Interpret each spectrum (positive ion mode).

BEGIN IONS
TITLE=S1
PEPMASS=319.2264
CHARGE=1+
81.070 25 C6H9+
93.070 20 C7H9+
105.070 18 C8H9+
107.086 22 C8H11+
109.101 36 C8H13+
123.117 31 C9H15+
133.102 18 C10H13+
147.117 24 C11H15+
151.111 29 C10H15O+
199.148 21 C15H19+
255.210 54 C19H27+
273.221 100 C19H29O+
301.215 39 C20H29O2+
319.226 85 C20H31O3+ precursor
END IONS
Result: Composition C20H31O3+; not identified further. (p = 1.00). Retention time: 5.2 min.

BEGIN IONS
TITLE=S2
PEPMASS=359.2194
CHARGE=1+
56.965 2
91.055 2 C7H7+
95.086 2 C7H11+
109.101 2 C8H13+
171.897 2
249.119 2
258.930 2
312.910 2
323.021 2
323.198 12
328.057 3
341.208 13 C20H30NaO3+
344.051 3
359.219 100 C20H32NaO4+ precursor
END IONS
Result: Composition C20H32NaO4+; not identified further. (p = 0.99). Retention time: 5.3 min.

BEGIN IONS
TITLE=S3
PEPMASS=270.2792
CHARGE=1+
56.965 4
57.071 10 C4H9+
70.066 6 C4H8N+
71.086 6 C5H11+
81.070 1 C6H9+
84.960 1
85.102 3 C6H13+
88.076 27 C4H10NO+
102.092 2 C5H12NO+
129.863 1
238.129 1
270.279 100 C17H36NO+ precursor
END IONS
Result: Composition C17H36NO+; not identified further. (p = 1.00). Retention time: 5.6 min.

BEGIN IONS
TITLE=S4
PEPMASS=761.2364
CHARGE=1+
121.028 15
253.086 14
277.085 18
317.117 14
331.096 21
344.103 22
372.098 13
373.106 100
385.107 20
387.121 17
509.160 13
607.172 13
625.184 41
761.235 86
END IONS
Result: Not annotated. Retention time: 5.7 min.

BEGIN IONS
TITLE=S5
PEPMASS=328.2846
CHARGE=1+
56.050 3 C3H6N+
60.045 13 C2H6NO+
69.071 3 C5H9+
74.061 100 C3H8NO+
81.070 3 C6H9+
328.284 15 C19H38NO3+ precursor
END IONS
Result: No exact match. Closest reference: 3-hydroxyhexadecanoyl serine, CCCCCCCCCCCCCC(O)CC(=O)NC(CO)C(=O)O ([M+H]+ 360.2744), shifted by -31.9898 (-O2). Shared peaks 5, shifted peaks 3. That gives C19H37NO3 ([M+H]+). Most simply two oxygens fewer, position undetermined. The scaffold is a hypothesis. Retention time: 6.0 min.

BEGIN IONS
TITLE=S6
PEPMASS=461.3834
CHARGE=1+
57.070 36 C4H9+
67.055 65 C5H7+
69.070 15 C5H9+
79.055 23 C6H7+
81.070 75 C6H9+
83.086 14 C6H11+
91.054 14 C7H7+
93.070 35 C7H9+
95.086 60 C7H11+
107.086 32 C8H11+
109.101 27 C8H13+
121.101 34 C9H13+
389.340 100 C26H45O2+
407.350 78
END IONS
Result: Ion C26H53O6+, likely [M+H]+ of C26H52O6; structure open. (p = 0.93). Retention time: 6.1 min.
Ranked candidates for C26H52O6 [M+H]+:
- CCCCCCCCCC(O)C(O)CCC(O)C(O)CCCCCCCCCCC(=O)O (in silico): 0.09
- 2,16,17,21-tetrahydroxyhexacosanoic acid, CCCCCC(O)CCCC(O)C(O)CCCCCCCCCCCCCC(O)C(=O)O: 0.05
- something else: 0.86

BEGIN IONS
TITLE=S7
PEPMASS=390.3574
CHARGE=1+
57.071 6 C4H9+
58.066 1 C3H8N+
70.066 7 C4H8N+
71.086 1 C5H11+
86.060 14 C4H8NO+
88.076 14 C4H10NO+
112.076 3 C6H10NO+
114.091 2 C6H12NO+
130.086 9 C6H12NO2+
160.133 1 C8H18NO2+
186.149 2 C10H20NO2+
204.159 5 C10H22NO3+
316.284 4 C18H38NO3+
390.357 100 C22H48NO4+ precursor
END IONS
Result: Composition C22H48NO4+; not identified further. (p = 0.99). Retention time: 6.5 min.

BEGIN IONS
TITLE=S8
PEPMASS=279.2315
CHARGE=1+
56.965 10
67.055 84 C5H7+
79.055 10 C6H7+
80.948 10
81.070 100 C6H9+
91.055 11 C7H7+
93.070 13 C7H9+
95.086 55 C7H11+
107.086 13 C8H11+
109.101 25 C8H13+
123.117 16 C9H15+
137.132 10 C10H17+
149.023 29
279.232 33 C18H31O2+ precursor
END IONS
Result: Composition C18H31O2+; not identified further. Likely class: Fatty Acyls. (p = 1.00). Retention time: 6.5 min.

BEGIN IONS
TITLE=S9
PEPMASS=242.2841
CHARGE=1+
55.055 1
56.965 3
57.071 30 C4H9+
69.071 1 C5H9+
71.086 16 C5H11+
81.070 1
83.086 1
85.101 9 C6H13+
91.055 1
178.109 1
182.118 1
200.127 4
202.779 1
242.284 100 C16H36N+ precursor
END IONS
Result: Composition C16H36N+; not identified further. (p = 1.00). Retention time: 6.5 min.

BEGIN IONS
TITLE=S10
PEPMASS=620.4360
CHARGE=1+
57.071 70 C4H9+
87.044 19 C4H7O2+
89.060 100 C4H9O2+
93.070 11 C7H9+
121.065 31 C8H9O+
133.086 48 C6H13O3+
147.080 11 C10H11O+
165.091 11 C10H13O2+
177.112 24 C8H17O4+
233.190 26 C16H25O+
277.215 33
491.285 13 C24H43O10+
603.410 25 C32H59O10+
620.439 11 C32H62NO10+ precursor
END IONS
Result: Level 3: related to the [M+NH4]+ ion of Nonoxynol-9, CCCCCCCCCc1ccc(OCCOCCOCCOCCOCCOCCOCCOCCOCCO)cc1, with -CH2 (-14.0157 Da). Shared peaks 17, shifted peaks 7. Ion C32H62NO10+, neutral C32H58O10. Reads as one CH2 fewer (demethylated form or lower homolog). The formula is firmer than the structure. Retention time: 6.6 min.

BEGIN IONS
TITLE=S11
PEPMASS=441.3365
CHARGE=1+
69.070 13 C5H9+
81.070 17 C6H9+
93.070 12 C7H9+
95.086 26 C7H11+
107.086 17 C8H11+
109.101 13 C8H13+
119.085 20 C9H11+
121.101 25 C9H13+
133.101 14 C10H13+
159.117 14 C12H15+
161.132 14 C12H17+
219.174 13
423.326 14 C29H43O2+
441.337 100 C29H45O3+ precursor
END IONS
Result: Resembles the [M+H]+ spectrum of a known compound (CC(=CCCC(C)C1CCC2(C)C3=CCC4C(C)(C)C(=O)CCC4(C)C3CCC12C)C(=O)O, m/z 455.3520); the precursor differs by -CH2. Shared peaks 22, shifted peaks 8. Ion C29H45O3+, neutral C29H44O3. Probably one CH2 fewer (demethylated form or lower homolog); the site is not known. Treat the relationship as a lead only. Retention time: 6.6 min.

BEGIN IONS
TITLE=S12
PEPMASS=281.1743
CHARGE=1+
69.070 41 C5H9+
81.070 15 C6H9+
84.960 17
91.055 13 C7H7+
95.086 14 C7H11+
137.096 14 C9H13O+
176.083 16 C11H12O2+•
179.106 17 C11H15O2+
195.102 67 C11H15O3+
207.101 34 C12H15O3+
233.117 54 C14H17O3+
248.140 45
263.164 83 C16H23O3+
281.174 100 C16H25O4+ precursor
END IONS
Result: Composition C16H25O4+; not identified further. (p = 0.98). Retention time: 6.7 min.
Ranked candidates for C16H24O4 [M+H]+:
- Torquatone, COc1c(C)c(OC)c(C(=O)CC(C)C)c(OC)c1C: 0.09
- COc1cc2c(c(OC)c1OC)CCC(C)(C)CC2O: 0.05
- something else: 0.86

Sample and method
Acquired on: Q Exactive Plus
Sample: extract: methanol/dichloromethane/ethyl acetate/acetonitrile 1:1:1:1; setting: city: Ladera Ranch; state: CA; material: backyard soil; method: C18 reverse phase, positive mode, Q Exactive Plus
Data set: Universtiy of Oklahoma USA soils 2019
Keywords: soil, citizen science
